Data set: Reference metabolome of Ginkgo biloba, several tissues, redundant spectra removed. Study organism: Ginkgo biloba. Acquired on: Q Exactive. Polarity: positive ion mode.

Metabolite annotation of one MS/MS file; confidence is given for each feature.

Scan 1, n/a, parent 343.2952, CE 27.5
strong (>30%): 240.232 [C15H30NO+]
medium (5-30%): 57.071 [C4H9+] 71.086 [C5H11+] 85.102 [C6H13+] 95.086 [C7H11+]
weak (<5%): 55.055 58.066 [C3H8N+] 67.055 [C5H7+] 81.070 [C6H9+] 83.086 [C6H11+] 97.102 109.102 [C8H13+] 183.174 [C12H23O+] 290.885
Interpretation: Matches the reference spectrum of Lauramidopropyl betaine. Formula C19H38N2O3, ion [M+H]+, structure CCCCCCCCCCCC(=O)NCCC[N+](C)(C)CC(=O)[O-]. The spectrum does not place double bonds or branches.

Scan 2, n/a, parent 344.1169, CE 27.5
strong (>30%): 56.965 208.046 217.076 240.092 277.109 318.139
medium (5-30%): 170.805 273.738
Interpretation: No confident match or formula.

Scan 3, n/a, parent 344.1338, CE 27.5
strong (>30%): 147.044 [C9H7O2+]
medium (5-30%): 70.066 72.081 85.029 [C4H5O2+] 86.097 91.055 [C7H7+] 116.071 119.049 [C8H7O+] 127.039 [C6H7O3+] 165.055 [C9H9O3+]
weak (<5%): 69.034 74.061 84.081 201.123
Interpretation: The ion is C15H22NO8+. Likely class: Organooxygen compounds.

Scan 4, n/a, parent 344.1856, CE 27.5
strong (>30%): 249.090 [C17H13O2+ (loss of C3H13NO2)] 281.117 [C18H17O3+ (loss of C2H9NO)] 344.185 [C20H26NO4+ precursor]
medium (5-30%): 131.049 [C9H7O+] 137.059 [C8H9O2+] 145.065 [C10H9O+] 178.078 [C14H10+•] 193.101 [C15H13+] 202.078 203.086 221.096 266.094 269.117 [C17H17O3+ (loss of C3H9NO)] 299.128 [C18H19O4+ (loss of C2H7N)]
Interpretation: The ion is C20H26NO4+.

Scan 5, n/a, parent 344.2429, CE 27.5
strong (>30%): 60.045 [C2H6NO+] 67.055 [C5H7+] 79.055 [C6H7+] 81.034 [C5H5O+] 81.070 [C6H9+] 93.070 [C7H9+] 95.086 [C7H11+] 291.195 308.222 [C18H30NO3+ (loss of 2 H2O)] 326.232 [C18H32NO4+ (loss of H2O)]
medium (5-30%): 91.054 [C7H7+] 96.045 [C5H6NO+] 107.049 [C7H7O+] 131.086 [C10H11+]
Interpretation: C18H34NO5+; most likely C18H33NO5 as [M+H]+. No structure assigned.

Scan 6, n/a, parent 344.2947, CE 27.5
strong (>30%): 94.066 [C6H8N+] 122.060 [C7H8NO+]
medium (5-30%): 55.055 [C4H7+] 148.075 [C9H10NO+] 344.295 [C23H38NO+ precursor]
weak (<5%): 60.996 67.055 [C5H7+] 69.071 [C5H9+] 83.086 89.061 95.049 136.075 162.091 [C10H12NO+] 234.291
Interpretation: The ion is C23H38NO+.
Possible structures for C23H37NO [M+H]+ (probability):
  CCCCCCCCCCCC=CCCCNc1ccc(C=O)cc1 (in silico) 11%
  other 89%

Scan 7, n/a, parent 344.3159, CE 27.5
strong (>30%): 60.045 [C2H6NO+] 67.055 [C5H7+] 308.294 [C20H38NO+ (loss of 2 H2O)] 326.305 [C20H40NO2+ (loss of H2O)] 344.317 [C20H42NO3+ precursor]
medium (5-30%): 55.055 [C4H7+] 56.050 [C3H6N+] 69.071 [C5H9+] 79.055 [C6H7+] 81.071 [C6H9+] 83.086 [C6H11+] 93.070 [C7H9+] 95.086 [C7H11+] 109.102 [C8H13+]
Interpretation: C20H42NO3+; most likely C20H41NO3 as [M+H]+. No structure assigned.

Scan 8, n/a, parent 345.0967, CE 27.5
strong (>30%): 137.060 [C8H9O2+] 191.034 [C10H7O4+] 327.086 [C18H15O6+ (loss of H2O)]
medium (5-30%): 79.055 [C6H7+] 122.036 135.044 [C8H7O2+] 149.060 [C9H9O2+] 163.039 [C9H7O3+] 181.050 [C9H9O4+] 196.052 204.065 211.076 [C14H11O2+] 299.091 [C17H15O5+ (loss of CH2O2)] 345.096 [C18H17O7+ precursor]
Interpretation: The ion is C18H17O7+.

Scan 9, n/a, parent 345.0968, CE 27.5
strong (>30%): 196.052 [C13H8O2+•] 295.060 [C17H11O5+ (loss of CH6O2)] 299.090 327.086 [C18H15O6+ (loss of H2O)] 345.096 [C18H17O7+ precursor]
medium (5-30%): 57.071 [C4H9+] 137.060 [C8H9O2+] 168.057 [C12H8O+•] 181.065 [C13H9O+] 211.076 [C14H11O2+] 239.070 [C15H11O3+] 252.042 [C15H8O4+•] 267.066 [C16H11O4+ (loss of C2H6O3)] 283.096
Interpretation: C18H17O7+; most likely C18H16O7 as [M+H]+. No structure assigned.

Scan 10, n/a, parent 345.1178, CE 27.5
strong (>30%): 57.071 [C4H9+] 111.081 [C7H11O+] 183.065 [C9H11O4+]
medium (5-30%): 129.092 [C7H13O2+] 137.060 [C8H9O2+] 147.080 [C10H11O+] 153.018 [C7H5O4+] 165.055 [C9H9O3+] 191.107 [C12H15O2+] 201.091 [C13H13O2+] 245.082 [C14H13O4+] 291.087 [C15H15O6+ (loss of 3 H2O)] 309.096 327.109 [C15H19O8+ (loss of H2O)]
Interpretation: C15H21O9+; most likely C15H20O9 as [M+H]+. No structure assigned.

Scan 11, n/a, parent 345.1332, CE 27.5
strong (>30%): 107.049 [C7H7O+] 137.060 [C8H9O2+] 151.039 [C8H7O3+] 159.080 [C11H11O+]
medium (5-30%): 81.034 [C5H5O+] 95.050 [C6H7O+] 121.028 [C7H5O2+] 135.045 [C8H7O2+] 160.052 191.071 [C11H11O3+] 203.071 [C12H11O3+] 205.086 [C12H13O3+] 256.074 297.113 [C18H17O4+ (loss of CH4O2)]
Interpretation: C19H21O6+; most likely C19H20O6 as [M+H]+. No structure assigned.

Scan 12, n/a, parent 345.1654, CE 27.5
strong (>30%): 165.102 [C9H13N2O+]
medium (5-30%): 95.061 [C5H7N2+] 123.055 [C6H7N2O+] 183.113 [C9H15N2O2+]
weak (<5%): 69.034 85.029 [C4H5O2+] 93.045 108.081 124.064 133.076 [C8H9N2+] 137.060 141.066 164.082 166.106
Interpretation: C15H25N2O7+; most likely C15H24N2O7 as [M+H]+. No structure assigned. Likely class: Diazines.

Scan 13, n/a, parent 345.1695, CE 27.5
strong (>30%): 345.169 [C20H25O5+ precursor]
medium (5-30%): 57.071 [C4H9+] 81.070 [C6H9+] 104.993 225.092 [C15H13O2+] 327.161
weak (<5%): 55.055 [C4H7+] 83.086 [C6H11+] 197.097 [C14H13O+] 198.161 201.090 243.102 [C15H15O3+] 262.982 294.887
Interpretation: The ion is C20H25O5+.

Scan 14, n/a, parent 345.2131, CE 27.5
strong (>30%): 72.081 [C4H10N+] 86.097 [C5H12N+] 141.102 [C7H13N2O+] 186.124 [C8H16N3O2+] 200.139 [C9H18N3O2+]
medium (5-30%): 70.066 [C4H8N+] 84.045 [C4H6NO+] 85.029 [C4H5O2+] 87.056 [C3H7N2O+] 127.087 [C6H11N2O+] 147.044 [C9H7O2+] 148.048 169.097 [C8H13N2O2+] 214.118 [C9H16N3O3+]
Interpretation: C15H29N4O5+; most likely C15H28N4O5 as [M+H]+. No structure assigned.
Possible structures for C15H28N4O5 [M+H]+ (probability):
  Asn-Val-Ile, CCC(C)C(NC(=O)C(NC(=O)C(N)CC(N)=O)C(C)C)C(=O)O 11%
  Asn-Val-Leu, CC(C)CC(NC(=O)C(NC(=O)C(N)CC(N)=O)C(C)C)C(=O)O 5%
  other 84%

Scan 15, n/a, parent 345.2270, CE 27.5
strong (>30%): 55.055 [C4H7+] 67.055 [C5H7+] 79.055 [C6H7+] 81.070 [C6H9+] 83.086 [C6H11+] 93.070 [C7H9+] 95.086 [C7H11+] 97.102 [C7H13+] 121.101 [C9H13+] 189.112 [C9H17O4+] 291.195 [C18H27O3+ (loss of 3 H2O)] 309.206 [C18H29O4+ (loss of 2 H2O)]
medium (5-30%): 69.071 [C5H9+] 123.080 [C8H11O+]
Interpretation: C18H33O6+; most likely C18H32O6 as [M+H]+. No structure assigned.

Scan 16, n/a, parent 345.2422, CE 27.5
strong (>30%): 151.039 [C8H7O3+] 327.231 [C22H31O2+ (loss of H2O)]
medium (5-30%): 55.055 [C4H7+] 67.055 [C5H7+] 69.071 [C5H9+] 81.070 [C6H9+] 83.086 [C6H11+] 95.086 [C7H11+] 133.065 [C9H9O+] 145.065 [C10H9O+] 147.081 [C10H11O+] 173.060 [C11H9O2+] 191.070 [C11H11O3+] 345.242 [C22H33O3+ precursor]
Interpretation: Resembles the [M+H]+ spectrum of Ginkgolic acid (CCCCCCC=CCCCCCCCc1cccc(O)c1C(=O)O, m/z 347.2581); the precursor differs by -H2. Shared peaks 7, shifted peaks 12. Likely C22H32O3, observed as [M+H]+. Treat the relationship as a lead only.

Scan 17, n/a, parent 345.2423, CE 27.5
strong (>30%): 151.039 [C8H7O3+]
medium (5-30%): 55.055 [C4H7+] 67.055 [C5H7+] 69.071 [C5H9+] 81.071 [C6H9+] 83.086 [C6H11+] 95.086 [C7H11+] 105.070 107.049 [C7H7O+] 133.065 [C9H9O+] 147.081 [C10H11O+] 161.059 [C10H9O2+] 179.070 [C10H11O3+] 345.241 [C22H33O3+ precursor]
Interpretation: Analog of Ginkgolic acid ii (CCCCCCC=CCCCCCCCCCc1cccc(O)c1C(=O)O); mass difference -30.0470, -C2H6. 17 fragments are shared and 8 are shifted. That gives C22H32O3 ([M+H]+). Treat the relationship as a lead only.

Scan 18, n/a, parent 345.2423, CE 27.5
strong (>30%): 151.039 [C8H7O3+]
medium (5-30%): 55.055 [C4H7+] 67.055 [C5H7+] 69.071 [C5H9+] 81.070 [C6H9+] 95.086 [C7H11+] 105.070 107.050 [C7H7O+] 133.065 [C9H9O+] 145.065 [C10H9O+] 147.081 [C10H11O+] 161.060 [C10H9O2+] 327.233 [C22H31O2+ (loss of H2O)] 345.243 [C22H33O3+ precursor]
Interpretation: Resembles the [M+H]+ spectrum of Ginkgolic acid ii (CCCCCCC=CCCCCCCCCCc1cccc(O)c1C(=O)O, m/z 375.2894); the precursor differs by -C2H6. (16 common, 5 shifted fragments) So [M+H]+ of C22H32O3. The formula is firmer than the structure.

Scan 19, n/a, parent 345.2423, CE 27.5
strong (>30%): 145.065 [C10H9O+] 151.039 [C8H7O3+] 327.232 [C22H31O2+ (loss of H2O)]
medium (5-30%): 55.055 [C4H7+] 69.071 [C5H9+] 117.070 [C9H9+] 133.065 [C9H9O+] 161.060 [C10H9O2+] 173.059 [C11H9O2+] 173.096 [C12H13O+] 173.133 [C13H17+] 187.076 [C12H11O2+] 191.070 [C11H11O3+] 345.243 [C22H33O3+ precursor]
Interpretation: C22H33O3+; most likely C22H32O3 as [M+H]+. No structure assigned.
Possible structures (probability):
  anacardic acid diene, CCCC=CCC=CCCCCCCCc1cccc(O)c1C(=O)O as [M+H]+ 47%
  6-((Z)-14-hydroxypentadec-8-en-1-yl)salicylic acid, CC(O)CCCCC=CCCCCCCCc1cccc(O)c1C(=O)O as [M+H-H2O]+ 5%
  2-hydroxy-6-[(E)-7-hydroxypentadec-8-enyl]benzoic acid, CCCCCCC=CC(O)CCCCCCc1cccc(O)c1C(=O)O as [M+H-H2O]+ 3%
  other 45%

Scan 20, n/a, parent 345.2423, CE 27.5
strong (>30%): 71.086 [C5H11+] 81.070 [C6H9+] 99.081 [C6H11O+] 107.050 [C7H7O+] 133.065 [C9H9O+] 145.065 [C10H9O+] 147.081 [C10H11O+] 159.080 [C11H11O+] 345.242 [C22H33O3+ precursor]
medium (5-30%): 55.055 [C4H7+] 57.071 [C4H9+] 67.055 [C5H7+] 95.086 [C7H11+] 247.170 [C16H23O2+ (loss of C6H10O)]
Interpretation: The ion is C22H33O3+.

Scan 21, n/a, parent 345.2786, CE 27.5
strong (>30%): 67.055 [C5H7+] 81.070 [C6H9+] 93.070 [C7H9+] 95.086 [C7H11+] 107.050 [C7H7O+] 109.102 [C8H13+]
medium (5-30%): 57.071 [C4H9+] 69.070 [C5H9+] 79.055 [C6H7+] 91.055 [C7H7+] 105.070 [C8H9+] 123.117 [C9H15+] 133.065 [C9H9O+] 345.279 [C23H37O2+ precursor]
Interpretation: The ion is C23H37O2+.

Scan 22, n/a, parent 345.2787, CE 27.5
strong (>30%): 67.055 [C5H7+] 69.071 [C5H9+] 81.070 [C6H9+] 93.071 [C7H9+] 95.086 [C7H11+] 105.070 [C8H9+] 107.049 [C7H7O+] 109.102 [C8H13+] 121.065 [C8H9O+] 133.065 [C9H9O+] 151.039 327.231 345.279 [C23H37O2+ precursor]
medium (5-30%): 95.050 [C6H7O+]
Interpretation: The ion is C23H37O2+.

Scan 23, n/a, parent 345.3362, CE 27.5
strong (>30%): 55.055 [C4H7+] 67.055 [C5H7+] 69.071 [C5H9+] 81.071 [C6H9+] 83.086 [C6H11+] 95.086 [C7H11+] 97.102 [C7H13+] 109.101 [C8H13+]
medium (5-30%): 57.071 [C4H9+] 71.086 [C5H11+] 85.065 [C5H9O+] 111.117 [C8H15+] 264.857
Interpretation: C21H45O3+; most likely C21H44O3 as [M+H]+. No structure assigned.
Possible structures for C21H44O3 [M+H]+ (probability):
  henicosane-1,2,4-triol, CCCCCCCCCCCCCCCCCC(O)CC(O)CO 25%
  19-methylicosane-1,2,3-triol, CC(C)CCCCCCCCCCCCCCCC(O)C(O)CO 7%
  henicosane-1,2,21-triol, OCCCCCCCCCCCCCCCCCCCC(O)CO 6%
  henicosane-1,2,3-triol, CCCCCCCCCCCCCCCCCCC(O)C(O)CO 6%
  other 56%

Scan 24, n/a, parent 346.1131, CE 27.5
strong (>30%): 108.081 167.034 [C8H7O4+]
medium (5-30%): 85.029 [C4H5O2+] 124.076 136.076 152.071 [C8H10NO2+] 314.123
weak (<5%): 69.034 [C4H5O+] 97.029 111.044 [C6H7O2+] 121.028 [C7H5O2+] 123.068 127.039 134.060
Interpretation: The ion is C14H20NO9+.

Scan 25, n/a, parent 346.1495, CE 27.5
strong (>30%): 108.081 [C7H10N+] 152.071 [C8H10NO2+]
medium (5-30%): 69.034 [C4H5O+] 85.029 [C4H5O2+] 124.076 [C7H10NO+] 134.060 [C8H8NO+] 136.076 [C8H10NO+] 314.123 [C14H20NO7+ (loss of CH4O)] 346.149 [C15H24NO8+ precursor]
weak (<5%): 67.055 [C5H7+] 97.029 106.066 123.068 184.097
Interpretation: C15H24NO8+; most likely C15H23NO8 as [M+H]+. No structure assigned. Likely class: Pyridines and derivatives.
Possible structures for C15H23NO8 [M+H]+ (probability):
  COCc1c(COC2OC(CO)C(O)C(O)C2O)cnc(C)c1O (in silico) 17%
  COCc1c(CO)cnc(C)c1OC1OC(CO)C(O)C(O)C1O 9%
  other 74%

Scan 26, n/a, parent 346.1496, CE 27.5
strong (>30%): 108.081 [C7H10N+] 152.071 [C8H10NO2+]
medium (5-30%): 69.034 [C4H5O+] 124.076 [C7H10NO+] 134.060 [C8H8NO+] 136.076 [C8H10NO+] 314.123 [C14H20NO7+ (loss of CH4O)] 346.150 [C15H24NO8+ precursor]
weak (<5%): 67.055 [C5H7+] 85.029 [C4H5O2+] 97.029 106.065 123.068 184.098
Interpretation: C15H24NO8+; most likely C15H23NO8 as [M+H]+. No structure assigned.
Possible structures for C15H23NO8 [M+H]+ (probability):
  COCc1c(COC2OC(CO)C(O)C(O)C2O)cnc(C)c1O (in silico) 17%
  COCc1c(CO)cnc(C)c1OC1OC(CO)C(O)C(O)C1O 9%
  other 74%

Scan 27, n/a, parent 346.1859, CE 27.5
strong (>30%): 108.081 119.086 [C9H11+] 149.096 [C10H13O+]
medium (5-30%): 69.034 [C4H5O+] 85.029 [C4H5O2+] 91.055 [C7H7+] 125.060 [C7H9O2+] 131.086 [C10H11+] 136.076 152.070 [C8H10NO2+] 167.107 [C10H15O2+] 314.124
weak (<5%): 97.029 117.070 [C9H9+]
Interpretation: The ion is C16H28NO7+.

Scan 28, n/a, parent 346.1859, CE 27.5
strong (>30%): 131.086 [C10H11+]
medium (5-30%): 91.055 [C7H7+]
weak (<5%): 69.034 85.029 97.029 108.081 116.062 129.070 149.096 152.070
Interpretation: C16H28NO7+; most likely C16H24O7 as [M+NH4]+. No structure assigned.
Possible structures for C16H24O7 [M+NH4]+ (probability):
  CC(C)(O)c1ccc(COC2OC(CO)C(O)C(O)C2O)cc1 6%
  CC(O)CC(OC1OC(CO)C(O)C(O)C1O)c1ccccc1 (in silico) 5%
  CC(CC(O)c1ccccc1)OC1OC(CO)C(O)C(O)C1O (in silico) 3%
  other 86%

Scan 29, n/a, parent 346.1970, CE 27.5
strong (>30%): 72.081 [C4H10N+] 86.097 [C5H12N+] 187.108 [C8H15N2O3+]
medium (5-30%): 55.055 [C4H7+] 60.045 [C2H6NO+] 70.066 [C4H8N+] 82.066 [C5H8N+] 88.040 [C3H6NO2+] 127.087 [C6H11N2O+] 132.102 [C6H14NO2+] 142.086 [C7H12NO2+] 169.097 [C8H13N2O2+] 201.123 [C9H17N2O3+] 215.103 [C9H15N2O4+]
Interpretation: C15H28N3O6+; most likely C15H27N3O6 as [M+H]+. No structure assigned. Likely class: Polypeptides.
Possible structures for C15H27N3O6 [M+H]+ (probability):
  Val-Asp-Ile, CCC(C)C(NC(=O)C(CC(=O)O)NC(=O)C(N)C(C)C)C(=O)O 9%
  Val-Asp-Leu, CC(C)CC(NC(=O)C(CC(=O)O)NC(=O)C(N)C(C)C)C(=O)O 7%
  other 84%

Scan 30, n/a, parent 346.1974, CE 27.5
strong (>30%): 72.081 [C4H10N+]
medium (5-30%): 55.055 [C4H7+] 70.066 [C4H8N+] 85.029 [C4H5O2+] 86.097 [C5H12N+] 88.040 [C3H6NO2+] 107.049 [C7H7O+] 131.085 [C10H11+] 132.102 [C6H14NO2+] 169.098 [C8H13N2O2+] 187.108 [C8H15N2O3+] 215.103 [C9H15N2O4+] 247.128
weak (<5%): 149.097 [C10H13O+]
Interpretation: C15H28N3O6+; most likely C15H27N3O6 as [M+H]+. No structure assigned. Likely class: Polypeptides.
Possible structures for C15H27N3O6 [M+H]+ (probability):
  Val-Asp-Ile, CCC(C)C(NC(=O)C(CC(=O)O)NC(=O)C(N)C(C)C)C(=O)O 9%
  Val-Asp-Leu, CC(C)CC(NC(=O)C(CC(=O)O)NC(=O)C(N)C(C)C)C(=O)O 7%
  other 84%

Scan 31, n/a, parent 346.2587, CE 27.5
strong (>30%): 67.055 [C5H7+] 81.071 [C6H9+] 95.086 [C7H11+] 109.102 [C8H13+] 251.201 [C16H27O2+ (loss of C2H9NO3)]
medium (5-30%): 83.086 [C6H11+] 93.070 [C7H9+] 121.102 [C9H13+] 123.117 [C9H15+] 133.101 [C10H13+] 135.117 [C10H15+] 151.112 [C10H15O+] 215.180 [C16H23+] 233.191 [C16H25O+]
Interpretation: The ion is C18H36NO5+.

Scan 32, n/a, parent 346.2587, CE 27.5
strong (>30%): 60.045 [C2H6NO+] 93.070 [C7H9+] 328.249 [C18H34NO4+ (loss of H2O)] 346.259 [C18H36NO5+ precursor]
medium (5-30%): 67.055 [C5H7+] 69.071 [C5H9+] 81.071 [C6H9+] 91.055 [C7H7+] 95.050 [C6H7O+] 95.086 [C7H11+] 107.086 [C8H11+] 121.101 [C9H13+] 139.112 [C9H15O+] 310.238 [C18H32NO3+ (loss of 2 H2O)]
Interpretation: C18H36NO5+; most likely C18H35NO5 as [M+H]+. No structure assigned.

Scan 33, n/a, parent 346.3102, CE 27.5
strong (>30%): 106.066 [C7H8N+] 132.081 [C9H10N+] 346.310 [C23H40NO+ precursor]
medium (5-30%): 55.055 [C4H7+] 69.071 [C5H9+] 91.055 [C7H7+] 94.066 [C6H8N+] 107.073 [C7H9N+•] 118.066 [C8H8N+] 120.081 [C8H10N+] 134.097 [C9H12N+] 146.097 [C10H12N+] 150.092 [C9H12NO+] 328.301 [C23H38N+ (loss of H2O)]
Interpretation: C23H40NO+; most likely C23H39NO as [M+H]+. No structure assigned.
